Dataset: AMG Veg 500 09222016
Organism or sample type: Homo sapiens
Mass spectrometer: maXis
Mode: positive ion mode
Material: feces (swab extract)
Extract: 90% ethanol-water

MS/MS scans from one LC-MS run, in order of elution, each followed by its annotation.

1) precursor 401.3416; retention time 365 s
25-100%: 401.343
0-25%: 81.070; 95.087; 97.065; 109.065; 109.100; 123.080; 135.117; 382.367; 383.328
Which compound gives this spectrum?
Ion formula C27H45O2+; adduct and structure open. Likely class: Steroids and steroid derivatives.
Assigned peaks: 81.070: C6H9+ | 97.065: C6H9O+ | 109.065: C7H9O+ | 109.100: C8H13+ | 123.080: C8H11O+ | 135.117: C10H15+ | 401.343: C27H45O2+ (precursor)
Ranked candidates for C27H44O2 [M+H]+: CC(C)CCCC(C)C1(O)CCC2C3CCC4=CC(=O)CCC4(C)C3CCC21C: 0.04 | 3-oxocholest-4-en-26-ol, CC(CO)CCCC(C)C1CCC2C3CCC4=CC(=O)CCC4(C)C3CCC12C: 0.04 | CC(C)CC(O)CC(C)C1CCC2C3CCC4=CC(=O)CCC4(C)C3CCC12C: 0.04 | CC(C)CCC(O)C(C)C1CCC2C3CCC4=CC(=O)CCC4(C)C3CCC12C: 0.04 | something else: 0.84

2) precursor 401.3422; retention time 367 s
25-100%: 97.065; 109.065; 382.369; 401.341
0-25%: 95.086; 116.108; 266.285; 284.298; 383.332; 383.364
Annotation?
Ion formula C27H45O2+; adduct and structure open. Likely class: Steroids and steroid derivatives.
Assigned peaks: 95.086: C7H11+ | 97.065: C6H9O+ | 109.065: C7H9O+ | 383.332: C27H43O+ (loss of H2O)
Ranked candidates for C27H44O2 [M+H]+: CC(C)CCCC(C)C1(O)CCC2C3CCC4=CC(=O)CCC4(C)C3CCC21C: 0.07 | CCC(CCC(C)(C)O)C1CCC2C3CCC4=CC(=O)CCC4(C)C3CCC12C: 0.04 | CC(C)CC(O)CC(C)C1CCC2C3CCC4=CC(=O)CCC4(C)C3CCC12C: 0.04 | 7-alpha-hydroxy-4-cholesten-3-one, CC(C)CCCC(C)C1CCC2C3C(O)CC4=CC(=O)CCC4(C)C3CCC12C: 0.04 | something else: 0.81

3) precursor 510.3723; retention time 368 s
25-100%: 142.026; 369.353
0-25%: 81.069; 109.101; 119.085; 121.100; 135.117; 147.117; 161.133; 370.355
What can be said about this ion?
C29H52NO4P, [M+H]+, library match (level 2). SMILES CC(C)CCCC(C)C1CCC2C3CC=C4CC(OP(=O)(O)OCCN)CCC4(C)C3CCC12C.
Assigned peaks: 81.069: C6H9+ | 109.101: C8H13+ | 119.085: C9H11+ | 135.117: C10H15+ | 142.026: C2H9NO4P+ | 147.117: C11H15+ | 161.133: C12H17+ | 369.353: C27H45+ (loss of C2H8NO4P)

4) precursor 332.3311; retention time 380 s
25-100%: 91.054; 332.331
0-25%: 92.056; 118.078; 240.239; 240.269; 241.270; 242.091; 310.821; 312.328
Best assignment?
Benzyl-dimethyl-tetradecylammonium, CCCCCCCCCCCCCC[N+](C)(C)Cc1ccccc1 or a close isomer (C23H42N, [M]+).
Assigned peaks: 91.054: C7H7+ | 240.269: C16H34N+ (loss of C7H8) | 332.331: C23H42N+ (precursor)
Ranked candidates for C23H42N [M]+: Benzyl-dimethyl-tetradecylammonium, CCCCCCCCCCCCCC[N+](C)(C)Cc1ccccc1: 0.90 | something else: 0.10

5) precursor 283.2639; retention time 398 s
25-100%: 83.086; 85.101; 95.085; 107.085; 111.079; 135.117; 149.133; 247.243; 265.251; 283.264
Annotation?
Ion formula C18H35O2+; adduct and structure open. Likely class: Fatty Acyls.
Assigned peaks: 83.086: C6H11+ | 85.101: C6H13+ (loss of C12H22O2) | 95.085: C7H11+ (loss of C11H24O2) | 107.085: C8H11+ (loss of C10H24O2) | 111.079: C7H11O+ (loss of C11H24O) | 135.117: C10H15+ (loss of C8H20O2) | 149.133: C11H17+ (loss of C7H18O2) | 265.251: C18H33O+ (loss of H2O) | 283.264: C18H35O2+ (precursor)
